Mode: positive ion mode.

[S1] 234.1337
very strong (over 50%): m/z 217.1073 [C10H17O5+ (NH3 lost)]
strong (20 to 50%): m/z 173.0810 [C8H13O4+ (C2H7NO lost)]
medium (5 to 20%): m/z 66.9906 / 78.0988 / 95.8827 / 98.0600 / 111.0444 [C6H7O2+] / 155.0703 [C8H11O3+ (C2H9NO2 lost)] / 188.9897 / 199.0970 [C10H15O4+ (H2O + NH3 lost)] / 203.8110
Result: Composition C10H20NO5+; not identified further. (p = 1.00). Observed at 35.0 min.

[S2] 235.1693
very strong (over 50%): m/z 235.1694 [C15H23O2+ precursor]
medium (5 to 20%): m/z 101.0598 [C5H9O2+] / 179.1067 [C11H15O2+ (C4H8 lost)] / 217.1949
weak (up to 5%): m/z 57.0701 [C4H9+] / 81.0700 [C6H9+] / 95.0854 [C7H11+] / 109.1015 [C8H13+] / 123.0440 [C7H7O2+] / 123.1169 [C9H15+] / 175.1483 [C13H19+ (C2H4O2 lost)] / 191.1799 [C14H23+ (CO2 lost)] / 193.1221 [C12H17O2+ (C3H6 lost)] / 218.1109
Result: Ion C15H23O2+, likely [M+H]+ of C15H22O2; structure open. (p = 0.99). Observed at 35.0 min.
Ranked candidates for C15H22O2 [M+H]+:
  3,5-Ditert-butyl-4-hydroxybenzaldehyde, CC(C)(C)c1cc(C=O)cc(C(C)(C)C)c1O 0.37
  3,5-Di-tert-butylsalicylaldehyde, CC(C)(C)c1cc(C=O)c(O)c(C(C)(C)C)c1 0.07
  something else 0.56

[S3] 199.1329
very strong (over 50%): m/z 69.0700 [C5H9+] / 111.1169 [C8H15+ (C3H4O3 lost)] / 175.9853
strong (20 to 50%): m/z 83.0856 [C6H11+]
medium (5 to 20%): m/z 55.0546 [C4H7+] / 57.0702 [C4H9+] / 97.1014 [C7H13+] / 116.9719 / 121.1012 [C9H13+ (C2H6O3 lost)] / 131.9954 / 134.9724 / 163.1480 / 181.1223 [C11H17O2+ (H2O lost)] / 181.1590
Result: Composition C11H19O3+; not identified further. (p = 0.99). Observed at 35.0 min.

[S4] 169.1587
very strong (over 50%): m/z 107.0856 [C8H11+ (C3H10O lost)] / 123.1169 [C9H15+ (C2H6O lost)] / 151.1119
strong (20 to 50%): m/z 81.0700 [C6H9+ (C5H12O lost)] / 93.0700 / 95.0856 [C7H11+ (C4H10O lost)] / 109.0649 / 109.1013 [C8H13+ (C3H8O lost)] / 133.1013
medium (5 to 20%): m/z 67.0544 [C5H7+] / 69.0700 [C5H9+] / 105.0700 / 123.0805 / 151.0755
Result: Ion C11H21O+, likely [M+H]+ of C11H20O; structure open. (p = 0.90). Observed at 35.1 min.

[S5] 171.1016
very strong (over 50%): m/z 69.0700 [C5H9+] / 83.0856 [C6H11+ (C3H4O3 lost)] / 125.0963 [C8H13O+ (CH2O2 lost)] / 125.1327 / 135.1170 / 153.0912 [C9H13O2+ (H2O lost)]
strong (20 to 50%): m/z 93.0701 [C7H9+ (C2H6O3 lost)] / 95.0857 [C7H11+ (C2H4O3 lost)] / 97.1013 [C7H13+ (C2H2O3 lost)] / 99.0442 [C5H7O2+ (C4H8O lost)] / 107.0856 [C8H11+ (CH2O2 + H2O lost)] / 111.0806 [C7H11O+ (C2H4O2 lost)] / 153.1275 / 171.1004 [C9H15O3+ precursor]
Result: Ion C9H15O3+, likely [M+H]+ of C9H14O3; structure open. (p = 0.93). Observed at 35.1 min.

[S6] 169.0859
very strong (over 50%): m/z 107.0856 [C8H11+ (CH2O3 lost)] / 123.1169 / 151.1119
strong (20 to 50%): m/z 81.0700 [C6H9+ (C3H4O3 lost)] / 93.0700 [C7H9+ (C2H4O3 lost)] / 95.0856 [C7H11+ (C2H2O3 lost)] / 109.0649 [C7H9O+ (C2H4O2 lost)] / 109.1013 / 133.1014
medium (5 to 20%): m/z 67.0545 [C5H7+] / 111.0803 [C7H11O+ (C2H2O2 lost)] / 123.0805 [C8H11O+ (CH2O2 lost)] / 151.0758 [C9H11O2+ (H2O lost)] / 169.0861 [C9H13O3+ precursor]
Result: Ion C9H13O3+, likely [M+H]+ of C9H12O3; structure open. (p = 0.92). Observed at 35.1 min.

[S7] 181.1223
very strong (over 50%): m/z 181.1225 [C11H17O2+ precursor]
strong (20 to 50%): m/z 123.0806 [C8H11O+ (C3H6O lost)]
medium (5 to 20%): m/z 95.0856 [C7H11+ (C4H6O2 lost)] / 97.0285 [C5H5O2+ (C6H12 lost)] / 105.0337 / 107.0856 [C8H11+ (C3H6O2 lost)] / 111.9684 / 121.1015 [C9H13+ (C2H4O2 lost)] / 129.9792 / 135.1169 [C10H15+ (CH2O2 lost)] / 162.9674 / 163.1121 [C11H15O+ (H2O lost)] / 163.1482 / 164.1362
Result: Composition C11H17O2+; not identified further. (p = 1.00). Observed at 35.1 min.
Ranked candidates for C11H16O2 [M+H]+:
  Dihydroactinidiolide, CC1(C)CCCC2(C)OC(=O)C=C12 0.09
  CC1=C(C)C2(C)CC(=O)OC2(C)C1 0.04
  something else 0.87

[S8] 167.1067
very strong (over 50%): m/z 167.1068 [C10H15O2+ precursor]
strong (20 to 50%): m/z 107.0855 [C8H11+ (C2H4O2 lost)] / 121.1013 [C9H13+ (CH2O2 lost)]
medium (5 to 20%): m/z 84.9598 / 93.0699 [C7H9+ (C3H6O2 lost)] / 97.0285 [C5H5O2+ (C5H10 lost)] / 105.0336 [C7H5O+ (C3H10O lost)] / 109.0649 [C7H9O+ (C3H6O lost)] / 111.0206 / 125.0962 [C8H13O+ (C2H2O lost)] / 139.0754 [C8H11O2+ (C2H4 lost)] / 149.0235 / 149.0961 [C10H13O+ (H2O lost)] / 149.1326
Result: Composition C10H15O2+; not identified further. (p = 1.00). Observed at 35.1 min.

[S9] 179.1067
very strong (over 50%): m/z 179.1068 [C11H15O2+ precursor]
strong (20 to 50%): m/z 59.0494 [C3H7O+] / 119.0856 [C9H11+ (C2H4O2 lost)] / 155.9748 / 161.0962 [C11H13O+ (H2O lost)]
medium (5 to 20%): m/z 73.0285 [C3H5O2+] / 84.9597 / 95.0855 [C7H11+ (C4H4O2 lost)] / 105.0335 [C7H5O+ (C4H10O lost)] / 121.0651 [C8H9O+ (C3H6O lost)] / 143.9748 / 151.0282 / 161.0600 / 161.1326
Result: Ion C11H15O2+, likely [M+H]+ of C11H14O2; structure open. (p = 0.94). Observed at 35.2 min.

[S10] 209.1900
very strong (over 50%): m/z 209.1902 [C14H25O+ precursor]
strong (20 to 50%): m/z 95.0856 [C7H11+] / 109.1013 [C8H13+] / 121.1014 [C9H13+ (C5H12O lost)] / 135.1169 [C10H15+ (C4H10O lost)] / 149.1327 [C11H17+ (C3H8O lost)] / 153.0910 / 153.1275 [C10H17O+ (C4H8 lost)] / 191.1436 / 191.1800 [C14H23+ (H2O lost)]
medium (5 to 20%): m/z 83.0856 [C6H11+] / 107.0856 [C8H11+] / 125.0962 [C8H13O+ (C6H12 lost)] / 191.0594
Result: Composition C14H25O+; not identified further. (p = 1.00). Observed at 35.2 min.

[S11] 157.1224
very strong (over 50%): m/z 69.0700 [C5H9+ (C4H8O2 lost)] / 97.1012 [C7H13+ (C2H4O2 lost)] / 121.1012 [C9H13+ (2 H2O lost)] / 139.0754 / 139.1118 [C9H15O+ (H2O lost)]
strong (20 to 50%): m/z 55.0545 [C4H7+] / 81.0699 [C6H9+ (C3H8O2 lost)] / 93.0699 [C7H9+ (C2H8O2 lost)] / 95.0856 [C7H11+ (C2H6O2 lost)] / 97.0648 [C6H9O+ (C3H8O lost)] / 111.0805 [C7H11O+ (C2H6O lost)] / 111.1169 [C8H15+ (CH2O2 lost)] / 133.9747 / 157.1224 [C9H17O2+ precursor]
Result: Ion C9H17O2+, likely [M+H]+ of C9H16O2; structure open. Likely class: Lactones. (p = 0.93). Observed at 35.2 min.
Ranked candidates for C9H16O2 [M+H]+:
  Delta-nonalactone, CCCCC1CCCC(=O)O1 0.10
  Allyl hexanoate, C=CCOC(=O)CCCCC 0.08
  Hept-trans-2-en-1-yl acetate, CCCCC=CCOC(C)=O 0.06
  8-ethyloxocan-2-one, CCC1CCCCCC(=O)O1 0.06
  -Nonanolactone, CCCCCC1CCC(=O)O1 0.05
  something else 0.65

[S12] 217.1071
very strong (over 50%): m/z 155.0703 [C8H11O3+ (C2H6O2 lost)] / 173.0809 [C8H13O4+ (C2H4O lost)] / 217.1071 [C10H17O5+ precursor]
strong (20 to 50%): m/z 69.0700 [C5H9+] / 111.0441 [C6H7O2+] / 111.1169 [C8H15+]
medium (5 to 20%): m/z 55.0545 [C4H7+] / 83.0492 [C5H7O+] / 89.0598 [C4H9O2+] / 101.0598 [C5H9O2+] / 129.0547 [C6H9O3+ (C4H8O2 lost)] / 129.1274 [C8H17O+ (C2O4 lost)] / 199.0967 [C10H15O4+ (H2O lost)]
weak (up to 5%): m/z 83.0856 [C6H11+]
Result: Tentative composition C10H17O5+. (p = 0.82). Observed at 35.3 min.

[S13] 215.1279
very strong (over 50%): m/z 127.1118 [C8H15O+ (C3H4O3 lost)]
strong (20 to 50%): m/z 109.1013 [C8H13+] / 215.1260 [C11H19O4+ precursor]
medium (5 to 20%): m/z 71.0491 [C4H7O+] / 95.0855 [C7H11+] / 97.0648 [C6H9O+] / 101.0596 [C5H9O2+] / 123.0805 [C8H11O+ (C3H8O3 lost)] / 129.0547 [C6H9O3+ (C5H10O lost)]
weak (up to 5%): m/z 67.0543 [C5H7+] / 69.0699 [C5H9+] / 137.0960 [C9H13O+ (C2H6O3 lost)] / 173.1172 [C9H17O3+ (C2H2O lost)] / 180.0682
Result: Ion C11H19O4+, likely [M+H]+ of C11H18O4; structure open. (p = 0.95). Observed at 35.3 min.

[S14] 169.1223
very strong (over 50%): m/z 107.0856 [C8H11+ (C2H6O2 lost)] / 123.1168 [C9H15+ (CH2O2 lost)] / 151.1118 [C10H15O+ (H2O lost)]
strong (20 to 50%): m/z 81.0699 [C6H9+ (C4H8O2 lost)] / 93.0699 [C7H9+ (C3H8O2 lost)] / 95.0856 [C7H11+ (C3H6O2 lost)] / 109.0649 [C7H9O+ (C3H8O lost)] / 109.1012 [C8H13+ (C2H4O2 lost)] / 133.1013 [C10H13+ (2 H2O lost)] / 169.1224 [C10H17O2+ precursor]
medium (5 to 20%): m/z 67.0544 [C5H7+] / 105.0698 [C8H9+ (C2H8O2 lost)] / 123.0805 [C8H11O+ (C2H6O lost)] / 151.0755
Result: Ion C10H17O2+, likely [M+H]+ of C10H16O2; structure open. (p = 0.97). Observed at 35.3 min.

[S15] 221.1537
very strong (over 50%): m/z 111.0805 [C7H11O+] / 137.0962 [C9H13O+ (C5H8O lost)] / 161.0961 [C11H13O+ (C3H8O lost)] / 165.0911 [C10H13O2+ (C4H8 lost)] / 193.1588 [C13H21O+ (CO lost)] / 221.1538 [C14H21O2+ precursor]
strong (20 to 50%): m/z 57.0701 [C4H9+] / 109.1012 [C8H13+] / 121.0650 [C8H9O+] / 153.0912 [C9H13O2+ (C5H8 lost)] / 175.1483 [C13H19+ (CH2O2 lost)]
medium (5 to 20%): m/z 83.0856 [C6H11+] / 133.1012 [C10H13+ (C4H8O2 lost)] / 203.1795
Result: Composition C14H21O2+; not identified further. (p = 1.00). Observed at 35.3 min.

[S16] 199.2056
very strong (over 50%): m/z 69.0700 [C5H9+] / 111.1169 [C8H15+ (C5H12O lost)]
strong (20 to 50%): m/z 175.9851
medium (5 to 20%): m/z 55.0546 [C4H7+] / 57.0701 [C4H9+] / 71.0492 [C4H7O+] / 83.0856 [C6H11+] / 97.1013 [C7H13+] / 116.9718 / 121.1013 / 123.0806 / 163.1482 / 181.1223 / 181.1589
Result: Ion C13H27O+, likely [M+H]+ of C13H26O; structure open. (p = 0.96). Observed at 35.3 min.

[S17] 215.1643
very strong (over 50%): m/z 127.1118 [C8H15O+ (C4H8O2 lost)]
strong (20 to 50%): m/z 109.1013 [C8H13+]
medium (5 to 20%): m/z 71.0493 [C4H7O+] / 95.0855 [C7H11+] / 97.0650 [C6H9O+] / 123.0805 / 129.0546 [C6H9O3+ (C6H14 lost)]
weak (up to 5%): m/z 57.0702 / 99.0440 / 101.0598 [C5H9O2+] / 111.0442 [C6H7O2+] / 127.0755 [C7H11O2+ (C5H12O lost)] / 147.0655 / 180.0680
Result: Ion C12H23O3+, likely [M+H]+ of C12H22O3; structure open. (p = 0.93). Observed at 35.3 min.

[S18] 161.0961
very strong (over 50%): m/z 161.0962 [C11H13O+ precursor]
strong (20 to 50%): m/z 101.0598 / 133.0649 [C9H9O+ (C2H4 lost)]
medium (5 to 20%): m/z 87.0441 / 105.0700 [C8H9+ (C3H4O lost)] / 119.0855 [C9H11+ (C2H2O lost)] / 129.0546 / 143.0857 [C11H11+ (H2O lost)]
weak (up to 5%): m/z 59.0494 [C3H7O+] / 84.9597 / 91.0544 [C7H7+ (C4H6O lost)] / 117.0700 [C9H9+ (C2H4O lost)] / 133.1014 [C10H13+ (CO lost)] / 138.0341
Result: Composition C11H13O+; not identified further. (p = 0.94). Observed at 35.3 min.

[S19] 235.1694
very strong (over 50%): m/z 235.1694 [C15H23O2+ precursor]
medium (5 to 20%): m/z 101.0598 [C5H9O2+] / 179.1068 [C11H15O2+ (C4H8 lost)] / 217.1951
weak (up to 5%): m/z 57.0702 [C4H9+] / 59.0493 [C3H7O+] / 95.0856 [C7H11+] / 123.0440 [C7H7O2+] / 147.1172 [C11H15+ (C4H8O2 lost)] / 177.1640 [C13H21+ (C2H2O2 lost)] / 193.1226 [C12H17O2+ (C3H6 lost)] / 207.0311 / 217.0123 / 218.1111
Result: Ion C15H23O2+, likely [M+H]+ of C15H22O2; structure open. (p = 0.97). Observed at 35.4 min.

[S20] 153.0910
very strong (over 50%): m/z 111.0441 [C6H7O2+ (C3H6 lost)] / 125.0598 [C7H9O2+ (C2H4 lost)]
strong (20 to 50%): m/z 93.0700 [C7H9+ (C2H4O2 lost)] / 107.0856 [C8H11+ (CH2O2 lost)] / 109.1012 [C8H13+ (CO2 lost)] / 135.1169 / 153.0911 [C9H13O2+ precursor]
medium (5 to 20%): m/z 95.0856 [C7H11+ (C2H2O2 lost)] / 97.0076 / 97.0649 [C6H9O+ (C3H4O lost)] / 111.0805 [C7H11O+ (C2H2O lost)] / 125.0026 / 125.0962 [C8H13O+ (CO lost)] / 135.0805 [C9H11O+ (H2O lost)]
Result: Composition C9H13O2+; not identified further. (p = 1.00) May be an in-source fragment of S15. Observed at 35.4 min.

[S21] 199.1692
very strong (over 50%): m/z 69.0700 [C5H9+] / 111.1169 [C8H15+ (C4H8O2 lost)]
strong (20 to 50%): m/z 175.9852
medium (5 to 20%): m/z 55.0546 [C4H7+] / 83.0856 [C6H11+] / 97.1013 [C7H13+] / 107.0856 [C8H11+ (C4H12O2 lost)] / 116.9720 / 121.1013 [C9H13+ (C3H10O2 lost)] / 123.0805 / 163.1481 [C12H19+ (2 H2O lost)] / 181.1225 / 181.1589 [C12H21O+ (H2O lost)] / 199.1696 [C12H23O2+ precursor]
Result: Composition C12H23O2+; not identified further. (p = 1.00). Observed at 35.4 min.

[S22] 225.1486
very strong (over 50%): m/z 57.0702 [C4H9+] / 105.0700 [C8H9+] / 119.0494 [C8H7O+] / 149.0963 [C10H13O+ (C3H8O2 lost)] / 155.0706 [C8H11O3+ (C5H10 lost)]
strong (20 to 50%): m/z 81.0700 [C6H9+] / 95.0857 [C7H11+] / 109.1013 [C8H13+] / 123.1170 [C9H15+] / 127.1119 [C8H15O+ (C5H6O2 lost)] / 169.0456 / 169.0860 [C9H13O3+ (C4H8 lost)] / 189.1641 / 225.1485 [C13H21O3+ precursor]
Result: Composition C13H21O3+; not identified further. (p = 1.00). Observed at 35.4 min.

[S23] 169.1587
very strong (over 50%): m/z 107.0856 [C8H11+ (C3H10O lost)] / 123.1169 [C9H15+ (C2H6O lost)] / 151.1119
strong (20 to 50%): m/z 81.0700 [C6H9+ (C5H12O lost)] / 93.0700 / 95.0856 [C7H11+ (C4H10O lost)] / 109.0649 / 109.1012 [C8H13+ (C3H8O lost)] / 133.1013
medium (5 to 20%): m/z 67.0543 [C5H7+] / 71.0492 [C4H7O+ (C7H14 lost)] / 105.0700 / 123.0805 / 151.0755
Result: Ion C11H21O+, likely [M+H]+ of C11H20O; structure open. (p = 0.90). Observed at 35.4 min.

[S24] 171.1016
very strong (over 50%): m/z 69.0700 [C5H9+] / 83.0856 [C6H11+ (C3H4O3 lost)] / 107.0856 [C8H11+ (CH2O2 + H2O lost)] / 125.0962 [C8H13O+ (CH2O2 lost)] / 125.1326 / 135.1169 / 153.0911 [C9H13O2+ (H2O lost)] / 153.1275
strong (20 to 50%): m/z 93.0700 [C7H9+ (C2H6O3 lost)] / 95.0856 [C7H11+ (C2H4O3 lost)] / 97.0648 [C6H9O+ (C3H6O2 lost)] / 109.1012 [C8H13+ (CH2O3 lost)] / 111.0805 [C7H11O+ (C2H4O2 lost)] / 171.1008 [C9H15O3+ precursor]
Result: Composition C9H15O3+; not identified further. (p = 1.00). Observed at 35.4 min.

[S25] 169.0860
very strong (over 50%): m/z 107.0856 [C8H11+ (CH2O3 lost)] / 123.1169 / 151.1118
strong (20 to 50%): m/z 81.0699 [C6H9+ (C3H4O3 lost)] / 93.0700 [C7H9+ (C2H4O3 lost)] / 95.0856 [C7H11+ (C2H2O3 lost)] / 109.0649 [C7H9O+ (C2H4O2 lost)] / 109.1012 / 133.1013
medium (5 to 20%): m/z 67.0544 [C5H7+] / 111.0805 [C7H11O+ (C2H2O2 lost)] / 123.0805 [C8H11O+ (CH2O2 lost)] / 151.0755 [C9H11O2+ (H2O lost)] / 169.0861 [C9H13O3+ precursor]
Result: Ion C9H13O3+, likely [M+H]+ of C9H12O3; structure open. (p = 0.92). Observed at 35.4 min.

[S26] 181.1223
very strong (over 50%): m/z 181.1224 [C11H17O2+ precursor]
strong (20 to 50%): m/z 123.0805 [C8H11O+ (C3H6O lost)]
medium (5 to 20%): m/z 93.0700 [C7H9+ (C4H8O2 lost)] / 95.0856 [C7H11+ (C4H6O2 lost)] / 107.0855 [C8H11+ (C3H6O2 lost)] / 121.1012 [C9H13+ (C2H4O2 lost)] / 135.0804 [C9H11O+ (C2H6O lost)] / 135.1169 [C10H15+ (CH2O2 lost)] / 137.0391 / 163.0181 / 163.0760 / 163.1118 [C11H15O+ (H2O lost)] / 163.1483
weak (up to 5%): m/z 85.0649 [C5H9O+ (C6H8O lost)]
Result: Composition C11H17O2+; not identified further. (p = 1.00). Observed at 35.5 min.
Ranked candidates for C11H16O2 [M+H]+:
  Dihydroactinidiolide, CC1(C)CCCC2(C)OC(=O)C=C12 0.10
  CC1=C(C)C2(C)CC(=O)OC2(C)C1 0.04
  something else 0.86

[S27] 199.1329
very strong (over 50%): m/z 69.0700 [C5H9+] / 111.1169 [C8H15+ (C3H4O3 lost)]
strong (20 to 50%): m/z 83.0855 [C6H11+]
medium (5 to 20%): m/z 55.0546 [C4H7+] / 57.0702 [C4H9+] / 71.0493 [C4H7O+] / 97.1012 [C7H13+] / 121.1013 [C9H13+ (C2H6O3 lost)] / 123.0807 [C8H11O+ (C3H8O2 lost)] / 163.1483 / 175.9854 / 181.0860 / 181.1223 [C11H17O2+ (H2O lost)] / 181.1588
Result: Composition C11H19O3+; not identified further. (p = 0.99). Observed at 35.5 min.

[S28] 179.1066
very strong (over 50%): m/z 179.1068 [C11H15O2+ precursor]
strong (20 to 50%): m/z 59.0494 [C3H7O+] / 119.0857 [C9H11+ (C2H4O2 lost)] / 151.0181 / 161.0962 [C11H13O+ (H2O lost)]
medium (5 to 20%): m/z 73.0285 [C3H5O2+] / 105.0337 [C7H5O+ (C4H10O lost)] / 109.1012 [C8H13+ (C3H2O2 lost)] / 121.0649 [C8H9O+ (C3H6O lost)] / 123.0233 / 139.0184 / 155.9749 / 161.0600 / 161.1326
Result: Ion C11H15O2+, likely [M+H]+ of C11H14O2; structure open. (p = 0.92). Observed at 35.5 min.

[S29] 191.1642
very strong (over 50%): m/z 59.0494 [C3H7O+]
strong (20 to 50%): m/z 57.0702 [C4H9+] / 85.1013 [C6H13+] / 89.0598 [C4H9O2+] / 173.0962
medium (5 to 20%): m/z 107.0703 [C4H11O3+ (C6H12 lost)] / 121.1012 [C9H13+ (CH10O3 lost)] / 135.1169 / 145.0650 / 145.1013 / 149.9612 / 167.9718 / 172.9773 / 173.0598
Result: Ion C10H23O3+, likely [M+H]+ of C10H22O3; structure open. (p = 0.95). Observed at 35.6 min.

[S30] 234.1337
very strong (over 50%): m/z 217.1071 [C10H17O5+ (NH3 lost)]
strong (20 to 50%): m/z 173.0810 [C8H13O4+ (C2H7NO lost)]
medium (5 to 20%): m/z 89.0600 [C4H9O2+] / 111.0441 [C6H7O2+] / 111.1171 [C8H15+] / 122.0602 / 129.0549 [C6H9O3+] / 155.0706 [C8H11O3+ (C2H9NO2 lost)]
weak (up to 5%): m/z 79.9277 / 169.9922 / 170.8663 / 177.9160 / 185.1401 / 193.9595
Result: Composition C10H20NO5+; not identified further. (p = 1.00). Observed at 35.6 min.

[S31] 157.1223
very strong (over 50%): m/z 69.0700 [C5H9+ (C4H8O2 lost)] / 97.1013 [C7H13+ (C2H4O2 lost)] / 121.1013 [C9H13+ (2 H2O lost)] / 139.1119 [C9H15O+ (H2O lost)]
strong (20 to 50%): m/z 55.0546 [C4H7+] / 81.0700 [C6H9+ (C3H8O2 lost)] / 83.0856 [C6H11+ (C3H6O2 lost)] / 93.0700 [C7H9+ (C2H8O2 lost)] / 95.0856 [C7H11+ (C2H6O2 lost)] / 97.0649 [C6H9O+ (C3H8O lost)] / 111.0805 [C7H11O+ (C2H6O lost)] / 111.1169 [C8H15+ (CH2O2 lost)] / 139.0755 / 157.1225 [C9H17O2+ precursor]
Result: Ion C9H17O2+, likely [M+H]+ of C9H16O2; structure open. Likely class: Lactones. (p = 0.94). Observed at 35.6 min.
Ranked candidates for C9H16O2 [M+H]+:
  Hept-trans-2-en-1-yl acetate, CCCCC=CCOC(C)=O 0.03
  hex-2-en-1-yl propanoate, CCCC=CCOC(=O)CC 0.03
  Delta-nonalactone, CCCCC1CCCC(=O)O1 0.03
  Allyl hexanoate, C=CCOC(=O)CCCCC 0.03
  something else 0.88

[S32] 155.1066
very strong (over 50%): m/z 95.0856 [C7H11+ (C2H4O2 lost)] / 109.1013 [C8H13+ (CH2O2 lost)]
strong (20 to 50%): m/z 67.0544 [C5H7+ (C4H8O2 lost)] / 81.0700 [C6H9+ (C3H6O2 lost)] / 131.9743 / 137.0962 [C9H13O+ (H2O lost)] / 155.1067 [C9H15O2+ precursor]
medium (5 to 20%): m/z 57.0338 [C3H5O+ (C6H10O lost)] / 90.9478 / 93.0700 [C7H9+ (C2H6O2 lost)] / 95.0492 [C6H7O+ (C3H8O lost)] / 113.9638 / 119.0856 [C9H11+ (2 H2O lost)] / 137.1326
Result: Ion C9H15O2+, likely [M+H]+ of C9H14O2; structure open. (p = 0.82). Observed at 35.6 min.
Ranked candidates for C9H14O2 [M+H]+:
  5-pent-1-enyloxolan-2-one, CCCC=CC1CCC(=O)O1 0.11
  something else 0.89

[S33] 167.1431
very strong (over 50%): m/z 107.0856 [C8H11+ (C3H8O lost)] / 121.1013 [C9H13+ (C2H6O lost)] / 139.0755 / 149.0963 / 149.1327 [C11H17+ (H2O lost)] / 167.1432 [C11H19O+ precursor]
strong (20 to 50%): m/z 81.0699 [C6H9+ (C5H10O lost)] / 93.0700 [C7H9+ (C4H10O lost)] / 97.0285 / 105.0336 / 109.0649 [C7H9O+ (C4H10 lost)] / 111.0206 / 139.0182 / 149.0449
Result: Composition C11H19O+; not identified further. (p = 1.00). Observed at 35.6 min.

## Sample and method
Instrument: Q Exactive HF
This injection: method: positive mode LC-MS/MS, Q Exactive HF; run type: blank
Project: DOM Interlab-LCMS 2021 - Lab24
